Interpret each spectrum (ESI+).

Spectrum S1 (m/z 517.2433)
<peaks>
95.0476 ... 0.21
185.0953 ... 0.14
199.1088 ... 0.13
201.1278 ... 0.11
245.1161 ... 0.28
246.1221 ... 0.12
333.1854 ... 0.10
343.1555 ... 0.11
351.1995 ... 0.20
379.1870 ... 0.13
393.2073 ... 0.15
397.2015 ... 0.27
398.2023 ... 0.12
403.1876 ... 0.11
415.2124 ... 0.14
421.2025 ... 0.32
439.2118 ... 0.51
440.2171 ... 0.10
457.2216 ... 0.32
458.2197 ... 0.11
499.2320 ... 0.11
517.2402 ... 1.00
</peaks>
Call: C28H37O9+; most likely C28H36O9 as [M+H]+. No structure assigned. (p = 0.92). tR 4.3 min.
Peaks: 185.0953 C13H13O+; 201.1278 C14H17O+; 245.1161 C15H17O3+; 333.1854 C23H25O2+; 343.1555 C20H23O5+; 351.1995 C16H31O8+; 393.2073 C25H29O4+; 397.2015 C24H29O5+; 403.1876 C26H27O4+; 415.2124 C24H31O6+; 421.2025 C26H29O5+ loss of C2H8O4; 439.2118 C26H31O6+ loss of C2H6O3; 457.2216 C26H33O7+ loss of C2H4O2; 499.2320 C28H35O8+ loss of H2O; 517.2402 precursor

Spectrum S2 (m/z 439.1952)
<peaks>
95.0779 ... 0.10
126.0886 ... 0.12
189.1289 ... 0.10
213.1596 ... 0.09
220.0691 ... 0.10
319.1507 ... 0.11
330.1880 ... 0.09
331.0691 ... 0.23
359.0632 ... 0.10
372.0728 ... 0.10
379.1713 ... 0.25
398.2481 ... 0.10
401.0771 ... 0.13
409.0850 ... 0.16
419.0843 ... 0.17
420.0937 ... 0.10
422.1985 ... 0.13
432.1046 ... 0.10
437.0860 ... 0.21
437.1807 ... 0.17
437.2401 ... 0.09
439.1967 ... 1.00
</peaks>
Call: No annotation. tR 4.3 min.

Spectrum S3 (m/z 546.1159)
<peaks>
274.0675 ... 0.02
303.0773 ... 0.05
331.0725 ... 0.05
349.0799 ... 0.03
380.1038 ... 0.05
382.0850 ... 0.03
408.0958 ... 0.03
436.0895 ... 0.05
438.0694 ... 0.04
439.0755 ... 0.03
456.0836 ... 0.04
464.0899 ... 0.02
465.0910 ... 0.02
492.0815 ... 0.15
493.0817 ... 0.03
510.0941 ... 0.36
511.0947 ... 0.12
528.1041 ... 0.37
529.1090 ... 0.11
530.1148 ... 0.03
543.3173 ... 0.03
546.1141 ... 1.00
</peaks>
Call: Composition C27H20N3O10+; not identified further. (p = 0.93). tR 4.3 min.
Peaks: 303.0773 C18H11N2O3+; 349.0799 C19H13N2O5+; 408.0958 C24H14N3O4+; 439.0755 C21H15N2O9+; 456.0836 C24H14N3O7+ loss of C3H6O3; 465.0910 C23H17N2O9+ loss of C4H3NO; 492.0815 C27H14N3O7+ loss of 3 H2O; 510.0941 C27H16N3O8+ loss of 2 H2O; 528.1041 C27H18N3O9+ loss of H2O; 546.1141 precursor

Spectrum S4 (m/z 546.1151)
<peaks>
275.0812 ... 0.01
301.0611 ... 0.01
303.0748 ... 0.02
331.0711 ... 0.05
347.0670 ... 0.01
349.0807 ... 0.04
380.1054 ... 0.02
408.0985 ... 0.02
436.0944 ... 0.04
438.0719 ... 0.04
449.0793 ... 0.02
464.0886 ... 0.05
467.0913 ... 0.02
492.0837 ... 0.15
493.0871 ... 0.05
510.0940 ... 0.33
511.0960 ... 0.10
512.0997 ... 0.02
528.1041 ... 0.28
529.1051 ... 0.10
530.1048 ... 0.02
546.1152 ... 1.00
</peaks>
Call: Composition C27H20N3O10+; not identified further. (p = 0.93). tR 4.4 min.
Peaks: 275.0812 C17H11N2O2+; 303.0748 C18H11N2O3+; 331.0711 C19H11N2O4+; 347.0670 C19H11N2O5+; 349.0807 C19H13N2O5+; 436.0944 C25H14N3O5+; 464.0886 C26H14N3O6+ loss of CH6O4; 492.0837 C27H14N3O7+ loss of 3 H2O; 510.0940 C27H16N3O8+ loss of 2 H2O; 528.1041 C27H18N3O9+ loss of H2O; 546.1152 precursor

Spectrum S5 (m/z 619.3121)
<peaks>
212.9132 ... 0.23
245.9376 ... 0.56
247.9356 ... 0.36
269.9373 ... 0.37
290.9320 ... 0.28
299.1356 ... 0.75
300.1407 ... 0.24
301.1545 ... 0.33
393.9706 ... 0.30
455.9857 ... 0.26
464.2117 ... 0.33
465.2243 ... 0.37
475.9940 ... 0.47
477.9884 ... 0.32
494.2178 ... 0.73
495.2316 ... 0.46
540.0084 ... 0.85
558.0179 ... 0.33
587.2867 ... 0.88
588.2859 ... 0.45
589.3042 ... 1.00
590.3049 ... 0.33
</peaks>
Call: No annotation. tR 4.5 min.

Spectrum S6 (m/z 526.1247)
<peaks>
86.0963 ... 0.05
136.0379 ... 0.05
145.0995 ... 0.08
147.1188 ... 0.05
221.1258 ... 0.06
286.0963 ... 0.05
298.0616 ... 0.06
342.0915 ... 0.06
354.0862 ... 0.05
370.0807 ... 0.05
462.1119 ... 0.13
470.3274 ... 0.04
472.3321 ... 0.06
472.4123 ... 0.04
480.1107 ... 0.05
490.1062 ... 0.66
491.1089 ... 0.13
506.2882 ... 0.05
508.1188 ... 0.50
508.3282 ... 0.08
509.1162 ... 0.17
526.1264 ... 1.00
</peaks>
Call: Not annotated. tR 4.5 min.

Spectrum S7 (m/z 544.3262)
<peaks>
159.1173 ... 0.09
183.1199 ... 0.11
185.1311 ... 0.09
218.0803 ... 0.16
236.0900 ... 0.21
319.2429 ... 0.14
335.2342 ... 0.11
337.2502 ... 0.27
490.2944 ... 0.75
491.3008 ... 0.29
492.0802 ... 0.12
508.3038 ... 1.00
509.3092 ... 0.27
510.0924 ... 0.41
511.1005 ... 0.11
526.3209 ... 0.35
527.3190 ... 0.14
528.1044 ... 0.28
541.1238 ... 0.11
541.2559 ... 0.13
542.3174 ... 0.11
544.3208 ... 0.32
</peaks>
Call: C31H46NO7+; most likely C31H45NO7 as [M+H]+. No structure assigned. Class: Steroids and steroid derivatives. (p = 0.93). tR 4.8 min.
Peaks: 159.1173 C12H15+; 185.1311 C14H17+; 218.0803 C12H12NO3+; 236.0900 C12H14NO4+; 319.2429 C24H31+; 335.2342 C24H31O+; 337.2502 C24H33O+; 490.2944 C31H40NO4+ loss of 3 H2O; 491.3008 C28H43O7+ loss of C3H3N; 508.3038 C31H42NO5+ loss of 2 H2O
Candidates for C31H45NO7 [M+H]+, with the chance of each: CC(CCC(=O)Nc1ccc(O)c(C(=O)O)c1)C1CCC2C3C(O)CC4CC(O)CCC4(C)C3CC(O)C12C (in silico) 18%; not listed 82%

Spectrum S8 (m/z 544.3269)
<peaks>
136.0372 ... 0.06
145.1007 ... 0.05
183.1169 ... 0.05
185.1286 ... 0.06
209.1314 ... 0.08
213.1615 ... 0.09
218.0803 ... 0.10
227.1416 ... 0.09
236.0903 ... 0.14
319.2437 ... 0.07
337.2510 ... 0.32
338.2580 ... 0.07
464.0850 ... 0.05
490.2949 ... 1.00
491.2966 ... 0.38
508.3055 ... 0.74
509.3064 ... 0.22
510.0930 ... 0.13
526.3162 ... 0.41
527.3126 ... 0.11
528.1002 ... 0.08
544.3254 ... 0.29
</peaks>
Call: C31H46NO7+; most likely C31H45NO7 as [M+H]+. No structure assigned. Class: Steroids and steroid derivatives. (p = 0.97). tR 4.8 min.
Peaks: 145.1007 C11H13+; 183.1169 C14H15+; 209.1314 C16H17+; 218.0803 C12H12NO3+; 227.1416 C16H19O+; 236.0903 C12H14NO4+; 337.2510 C24H33O+; 490.2949 C31H40NO4+ loss of 3 H2O; 508.3055 C31H42NO5+ loss of 2 H2O; 526.3162 C31H44NO6+ loss of H2O; 544.3254 precursor
Candidates for C31H45NO7 [M+H]+, with the chance of each: CC(CCC(=O)Nc1ccc(O)c(C(=O)O)c1)C1CCC2C3C(O)CC4CC(O)CCC4(C)C3CC(O)C12C (in silico) 18%; not listed 82%

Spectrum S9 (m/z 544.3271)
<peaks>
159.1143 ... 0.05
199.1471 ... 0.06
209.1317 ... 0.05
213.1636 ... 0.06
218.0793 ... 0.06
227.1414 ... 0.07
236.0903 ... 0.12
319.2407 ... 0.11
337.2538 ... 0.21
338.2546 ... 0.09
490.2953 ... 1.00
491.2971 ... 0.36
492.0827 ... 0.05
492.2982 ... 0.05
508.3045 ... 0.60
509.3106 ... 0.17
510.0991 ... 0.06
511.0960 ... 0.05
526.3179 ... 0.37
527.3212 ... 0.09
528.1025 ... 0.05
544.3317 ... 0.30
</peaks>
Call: C31H46NO7+; most likely C31H45NO7 as [M+H]+. No structure assigned. Class: Steroids and steroid derivatives. (p = 0.97). tR 4.8 min.
Peaks: 199.1471 C15H19+; 209.1317 C16H17+; 213.1636 C16H21+; 227.1414 C16H19O+; 236.0903 C12H14NO4+; 319.2407 C24H31+; 337.2538 C24H33O+; 490.2953 C31H40NO4+ loss of 3 H2O; 508.3045 C31H42NO5+ loss of 2 H2O; 526.3179 C31H44NO6+ loss of H2O; 544.3317 precursor
Candidates for C31H45NO7 [M+H]+, with the chance of each: CC(CCC(=O)Nc1ccc(O)c(C(=O)O)c1)C1CCC2C3C(O)CC4CC(O)CCC4(C)C3CC(O)C12C (in silico) 18%; not listed 82%

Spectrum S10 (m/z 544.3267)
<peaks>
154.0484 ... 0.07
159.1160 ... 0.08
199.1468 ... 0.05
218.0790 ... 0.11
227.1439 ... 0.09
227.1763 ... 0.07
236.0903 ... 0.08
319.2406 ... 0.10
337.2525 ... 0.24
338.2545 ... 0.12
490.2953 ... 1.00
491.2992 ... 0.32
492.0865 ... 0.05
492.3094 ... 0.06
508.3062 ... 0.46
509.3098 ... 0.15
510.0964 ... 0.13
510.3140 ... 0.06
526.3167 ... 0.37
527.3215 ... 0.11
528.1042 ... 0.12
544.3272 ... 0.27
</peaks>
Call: Composition C31H46NO7+; not identified further. Class: Steroids and steroid derivatives. (p = 0.99). tR 4.8 min.
Peaks: 159.1160 C12H15+; 199.1468 C15H19+; 227.1439 C16H19O+; 236.0903 C12H14NO4+; 319.2406 C24H31+; 337.2525 C24H33O+; 338.2545 C16H36NO6+; 490.2953 C31H40NO4+ loss of 3 H2O; 508.3062 C31H42NO5+ loss of 2 H2O; 526.3167 C31H44NO6+ loss of H2O; 544.3272 precursor

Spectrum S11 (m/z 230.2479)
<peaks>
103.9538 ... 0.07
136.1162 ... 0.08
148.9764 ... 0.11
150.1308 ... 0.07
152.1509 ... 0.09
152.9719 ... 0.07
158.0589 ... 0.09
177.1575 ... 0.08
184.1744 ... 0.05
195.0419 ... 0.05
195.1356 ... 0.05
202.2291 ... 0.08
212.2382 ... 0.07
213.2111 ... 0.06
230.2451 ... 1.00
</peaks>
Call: No annotation. tR 4.8 min.

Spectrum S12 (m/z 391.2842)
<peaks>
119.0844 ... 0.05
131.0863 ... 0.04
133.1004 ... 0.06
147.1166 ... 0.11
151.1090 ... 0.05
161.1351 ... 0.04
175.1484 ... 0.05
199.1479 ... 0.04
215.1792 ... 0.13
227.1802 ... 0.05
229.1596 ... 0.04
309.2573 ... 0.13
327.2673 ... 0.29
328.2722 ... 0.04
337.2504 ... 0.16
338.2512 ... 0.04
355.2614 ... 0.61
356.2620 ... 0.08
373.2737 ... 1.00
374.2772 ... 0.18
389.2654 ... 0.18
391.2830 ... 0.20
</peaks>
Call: Composition C24H39O4+; not identified further. Class: Steroids and steroid derivatives. (p = 1.00). tR 4.9 min.
Peaks: 119.0844 C9H11+; 133.1004 C10H13+; 147.1166 C11H15+; 175.1484 C13H19+; 199.1479 C15H19+; 215.1792 C16H23+; 227.1802 C17H23+; 229.1596 C16H21O+; 309.2573 C23H33+ loss of CH6O4; 327.2673 C23H35O+ loss of CH2O2 + H2O; 337.2504 C24H33O+ loss of 3 H2O; 355.2614 C24H35O2+ loss of 2 H2O; 373.2737 C24H37O3+ loss of H2O; 391.2830 precursor

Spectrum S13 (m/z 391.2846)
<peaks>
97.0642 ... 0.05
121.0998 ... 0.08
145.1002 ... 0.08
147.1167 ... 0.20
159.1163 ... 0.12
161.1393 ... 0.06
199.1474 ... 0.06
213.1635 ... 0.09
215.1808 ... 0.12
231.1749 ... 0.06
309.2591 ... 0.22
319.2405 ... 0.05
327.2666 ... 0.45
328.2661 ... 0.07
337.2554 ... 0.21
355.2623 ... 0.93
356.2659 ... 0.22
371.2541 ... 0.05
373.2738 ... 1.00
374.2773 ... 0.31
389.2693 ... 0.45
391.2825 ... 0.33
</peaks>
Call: Composition C24H39O4+; not identified further. Class: Steroids and steroid derivatives. (p = 1.00). tR 4.9 min.
Peaks: 97.0642 C6H9O+; 145.1002 C11H13+; 147.1167 C11H15+; 159.1163 C12H15+; 199.1474 C15H19+; 213.1635 C16H21+; 231.1749 C16H23O+; 319.2405 C24H31+ loss of H8O4; 327.2666 C23H35O+ loss of CH2O2 + H2O; 355.2623 C24H35O2+ loss of 2 H2O; 373.2738 C24H37O3+ loss of H2O; 391.2825 precursor

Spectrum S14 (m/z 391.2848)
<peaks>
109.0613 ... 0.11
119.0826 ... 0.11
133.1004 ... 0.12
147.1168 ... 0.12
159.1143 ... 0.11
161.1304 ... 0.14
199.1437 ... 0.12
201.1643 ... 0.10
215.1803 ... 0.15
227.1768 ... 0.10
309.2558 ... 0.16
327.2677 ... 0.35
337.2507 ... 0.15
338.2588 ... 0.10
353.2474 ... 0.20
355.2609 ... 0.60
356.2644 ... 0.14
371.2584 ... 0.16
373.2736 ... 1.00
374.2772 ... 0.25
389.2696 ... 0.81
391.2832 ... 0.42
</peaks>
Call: Composition C24H39O4+; not identified further. Class: Steroids and steroid derivatives. (p = 1.00). tR 4.9 min.
Peaks: 133.1004 C10H13+; 147.1168 C11H15+; 201.1643 C15H21+; 215.1803 C16H23+; 309.2558 C23H33+ loss of CH6O4; 327.2677 C23H35O+ loss of CH2O2 + H2O; 337.2507 C24H33O+ loss of 3 H2O; 338.2588 C24H34O+•; 355.2609 C24H35O2+ loss of 2 H2O; 373.2736 C24H37O3+ loss of H2O; 391.2832 precursor

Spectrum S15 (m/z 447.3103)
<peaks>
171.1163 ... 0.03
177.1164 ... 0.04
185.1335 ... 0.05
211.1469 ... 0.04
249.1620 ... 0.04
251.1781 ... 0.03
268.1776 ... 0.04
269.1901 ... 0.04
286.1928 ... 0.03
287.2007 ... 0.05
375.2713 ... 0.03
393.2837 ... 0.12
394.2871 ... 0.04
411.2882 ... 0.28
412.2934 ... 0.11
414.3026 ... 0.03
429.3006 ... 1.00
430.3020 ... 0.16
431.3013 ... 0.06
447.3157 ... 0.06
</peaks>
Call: Composition C27H43O5+; not identified further. Class: Steroids and steroid derivatives. (p = 0.99). tR 4.9 min.
Peaks: 211.1469 C16H19+; 269.1901 C19H25O+; 287.2007 C19H27O2+; 411.2882 C27H39O3+ loss of 2 H2O; 429.3006 C27H41O4+ loss of H2O

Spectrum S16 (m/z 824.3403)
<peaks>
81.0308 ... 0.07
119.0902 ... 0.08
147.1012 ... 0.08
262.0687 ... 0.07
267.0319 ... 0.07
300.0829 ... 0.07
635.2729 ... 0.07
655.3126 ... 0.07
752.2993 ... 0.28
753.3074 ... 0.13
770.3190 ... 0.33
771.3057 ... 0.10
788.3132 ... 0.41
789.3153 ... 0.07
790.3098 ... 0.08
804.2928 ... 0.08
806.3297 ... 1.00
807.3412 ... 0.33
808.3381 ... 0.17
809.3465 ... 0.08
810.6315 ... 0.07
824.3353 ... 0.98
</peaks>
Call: No annotation. tR 4.9 min.

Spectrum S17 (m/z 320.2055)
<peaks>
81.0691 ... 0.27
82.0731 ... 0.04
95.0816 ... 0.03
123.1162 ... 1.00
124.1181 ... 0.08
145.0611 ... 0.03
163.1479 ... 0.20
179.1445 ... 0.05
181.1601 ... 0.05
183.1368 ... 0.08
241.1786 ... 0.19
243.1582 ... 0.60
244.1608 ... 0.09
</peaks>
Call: C15H30NO6+; most likely C15H26O6 as [M+NH4]+. No structure assigned. (p = 0.97). tR 5.0 min.
Peaks: 81.0691 C6H9+; 123.1162 C9H15+; 163.1479 C12H19+; 183.1368 C11H19O2+; 241.1786 C14H25O3+ loss of CH5NO3; 243.1582 C13H23O4+ loss of C2H7NO2

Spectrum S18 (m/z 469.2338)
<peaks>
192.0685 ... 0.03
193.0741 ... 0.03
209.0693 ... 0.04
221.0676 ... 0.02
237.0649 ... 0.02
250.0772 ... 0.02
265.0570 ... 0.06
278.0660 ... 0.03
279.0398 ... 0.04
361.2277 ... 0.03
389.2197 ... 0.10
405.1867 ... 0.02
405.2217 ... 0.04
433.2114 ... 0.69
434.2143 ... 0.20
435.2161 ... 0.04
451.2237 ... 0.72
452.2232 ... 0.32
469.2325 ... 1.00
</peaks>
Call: C26H33N2O6+; most likely C26H32N2O6 as [M+H]+. No structure assigned. Class: Diazanaphthalenes. (p = 0.96). tR 5.0 min.
Peaks: 209.0693 C13H9N2O+; 361.2277 C24H29N2O+; 389.2197 C25H29N2O2+ loss of CH4O4; 433.2114 C26H29N2O4+ loss of 2 H2O; 451.2237 C26H31N2O5+ loss of H2O; 469.2325 precursor

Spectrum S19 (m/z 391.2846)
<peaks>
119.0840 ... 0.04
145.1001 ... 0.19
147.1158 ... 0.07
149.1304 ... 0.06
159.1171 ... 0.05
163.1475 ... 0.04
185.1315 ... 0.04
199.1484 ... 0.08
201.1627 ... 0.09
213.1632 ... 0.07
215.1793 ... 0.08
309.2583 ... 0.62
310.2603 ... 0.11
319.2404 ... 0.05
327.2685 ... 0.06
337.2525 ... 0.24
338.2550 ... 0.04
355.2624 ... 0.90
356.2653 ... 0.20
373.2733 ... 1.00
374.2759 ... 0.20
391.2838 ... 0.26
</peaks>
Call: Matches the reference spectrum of 12-Ketolithocholic acid. Formula C24H38O4, ion [M+H]+, structure CC(CCC(=O)O)C1CCC2C3CCC4CC(O)CCC4(C)C3CC(=O)C12C. (Steroids and steroid derivatives). tR 5.0 min.
Peaks: 145.1001 C11H13+; 163.1475 C12H19+; 199.1484 C15H19+; 201.1627 C15H21+; 213.1632 C16H21+; 215.1793 C16H23+; 309.2583 C23H33+ loss of CH6O4; 319.2404 C24H31+ loss of H8O4; 327.2685 C23H35O+ loss of CH2O2 + H2O; 337.2525 C24H33O+ loss of 3 H2O; 355.2624 C24H35O2+ loss of 2 H2O; 373.2733 C24H37O3+ loss of H2O; 391.2838 precursor

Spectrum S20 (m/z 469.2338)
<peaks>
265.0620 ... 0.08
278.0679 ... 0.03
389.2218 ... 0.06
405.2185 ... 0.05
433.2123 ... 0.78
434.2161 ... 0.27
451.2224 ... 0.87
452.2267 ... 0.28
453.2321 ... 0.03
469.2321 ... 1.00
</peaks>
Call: C26H33N2O6+; most likely C26H32N2O6 as [M+H]+. No structure assigned. Class: Diazanaphthalenes. (p = 0.97). tR 5.0 min.
Peaks: 389.2218 C25H29N2O2+ loss of CH4O4; 405.2185 C25H29N2O3+ loss of CH2O2 + H2O; 433.2123 C26H29N2O4+ loss of 2 H2O; 451.2224 C26H31N2O5+ loss of H2O; 469.2321 precursor

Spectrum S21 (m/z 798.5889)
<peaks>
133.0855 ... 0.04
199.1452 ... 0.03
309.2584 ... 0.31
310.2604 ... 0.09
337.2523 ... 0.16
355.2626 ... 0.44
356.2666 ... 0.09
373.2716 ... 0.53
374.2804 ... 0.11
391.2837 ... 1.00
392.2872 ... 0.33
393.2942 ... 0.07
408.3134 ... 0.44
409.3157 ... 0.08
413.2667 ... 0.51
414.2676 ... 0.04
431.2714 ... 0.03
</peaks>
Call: Composition C48H80NO8+; not identified further. Another ion of the same compound would help confirm this. (p = 0.93). tR 5.0 min.
Peaks: 309.2584 C23H33+; 337.2523 C24H33O+; 355.2626 C24H35O2+; 373.2716 C24H37O3+; 374.2804 C24H38O3+•; 391.2837 C24H39O4+; 413.2667 C26H37O4+

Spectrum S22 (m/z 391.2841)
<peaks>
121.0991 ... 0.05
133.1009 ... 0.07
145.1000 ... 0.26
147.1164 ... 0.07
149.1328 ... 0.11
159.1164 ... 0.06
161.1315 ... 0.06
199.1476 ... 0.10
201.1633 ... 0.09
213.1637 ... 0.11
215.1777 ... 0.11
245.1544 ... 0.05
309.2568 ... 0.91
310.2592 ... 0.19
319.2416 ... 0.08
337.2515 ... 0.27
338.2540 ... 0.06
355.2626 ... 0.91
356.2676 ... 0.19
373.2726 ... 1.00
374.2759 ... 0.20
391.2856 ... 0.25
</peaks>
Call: [M+H]+, C24H38O4, CC(CCC(=O)O)C1CCC2C3CCC4CC(O)CCC4(C)C3CC(=O)C12C, 12-Ketolithocholic acid [level 2]. Class: Lipids and lipid-like molecules / Steroids and steroid derivatives. Co-elutes with S21, which gives this ion as a fragment: possibly formed in the source. tR 5.1 min.
Peaks: 133.1009 C10H13+; 145.1000 C11H13+; 147.1164 C11H15+; 149.1328 C11H17+; 159.1164 C12H15+; 161.1315 C12H17+; 199.1476 C15H19+; 201.1633 C15H21+; 213.1637 C16H21+; 215.1777 C16H23+; 245.1544 C16H21O2+; 309.2568 C23H33+ loss of CH6O4; 319.2416 C24H31+ loss of H8O4; 337.2515 C24H33O+ loss of 3 H2O; 355.2626 C24H35O2+ loss of 2 H2O; 373.2726 C24H37O3+ loss of H2O; 391.2856 precursor

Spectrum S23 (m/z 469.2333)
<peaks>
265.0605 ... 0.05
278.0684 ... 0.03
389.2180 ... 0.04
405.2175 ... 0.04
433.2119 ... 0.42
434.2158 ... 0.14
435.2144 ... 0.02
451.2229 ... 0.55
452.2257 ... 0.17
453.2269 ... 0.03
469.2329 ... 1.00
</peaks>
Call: C26H33N2O6+; most likely C26H32N2O6 as [M+H]+. No structure assigned. Class: Diazanaphthalenes. (p = 0.98). tR 5.1 min.
Peaks: 265.0605 C15H9N2O3+; 405.2175 C25H29N2O3+ loss of CH2O2 + H2O; 433.2119 C26H29N2O4+ loss of 2 H2O; 451.2229 C26H31N2O5+ loss of H2O; 469.2329 precursor

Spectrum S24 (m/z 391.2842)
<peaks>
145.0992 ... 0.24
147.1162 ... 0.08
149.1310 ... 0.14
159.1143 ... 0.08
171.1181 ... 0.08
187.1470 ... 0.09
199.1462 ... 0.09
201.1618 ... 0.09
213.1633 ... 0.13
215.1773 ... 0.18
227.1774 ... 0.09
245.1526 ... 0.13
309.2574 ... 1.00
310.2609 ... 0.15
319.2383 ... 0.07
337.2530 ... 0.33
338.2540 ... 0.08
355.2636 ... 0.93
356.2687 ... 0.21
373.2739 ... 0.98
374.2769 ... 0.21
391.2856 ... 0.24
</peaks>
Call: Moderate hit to 12-Ketolithocholic acid, CC(CCC(=O)O)C1CCC2C3CCC4CC(O)CCC4(C)C3CC(=O)C12C; C24H38O4 as [M+H]+. The formula is firmer than the structure. Belongs to Steroids and steroid derivatives. May be an in-source fragment of S21. tR 5.1 min.
Peaks: 147.1162 C11H15+; 187.1470 C14H19+; 213.1633 C16H21+; 245.1526 C16H21O2+; 309.2574 C23H33+ loss of CH6O4; 337.2530 C24H33O+ loss of 3 H2O; 355.2636 C24H35O2+ loss of 2 H2O; 373.2739 C24H37O3+ loss of H2O; 391.2856 precursor

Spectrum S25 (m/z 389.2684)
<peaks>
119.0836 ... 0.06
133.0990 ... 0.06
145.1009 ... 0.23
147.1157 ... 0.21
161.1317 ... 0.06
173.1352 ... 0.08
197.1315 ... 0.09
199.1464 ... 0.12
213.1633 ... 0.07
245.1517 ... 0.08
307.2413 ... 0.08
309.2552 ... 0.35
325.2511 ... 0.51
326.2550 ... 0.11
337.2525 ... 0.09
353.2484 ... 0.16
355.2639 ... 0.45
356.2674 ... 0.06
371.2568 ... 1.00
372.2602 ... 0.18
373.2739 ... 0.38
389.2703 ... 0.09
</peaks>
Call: Composition C24H37O4+; not identified further. Class: Steroids and steroid derivatives. (p = 1.00). tR 5.1 min.
Peaks: 145.1009 C11H13+; 147.1157 C11H15+; 161.1317 C12H17+; 197.1315 C15H17+; 213.1633 C16H21+; 245.1517 C16H21O2+; 307.2413 C23H31+ loss of CH6O4; 309.2552 C23H33+ loss of CH4O4; 325.2511 C23H33O+ loss of CH2O2 + H2O; 353.2484 C24H33O2+ loss of 2 H2O; 371.2568 C24H35O3+ loss of H2O; 389.2703 precursor

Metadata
Organism: Homo sapiens
Acquired on: maXis
Study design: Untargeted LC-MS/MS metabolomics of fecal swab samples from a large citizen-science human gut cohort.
Clinical group: unhealthy (not otherwise specified)
Extract: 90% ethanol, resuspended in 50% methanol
Material: feces
Title: AmericanGut3K dataset
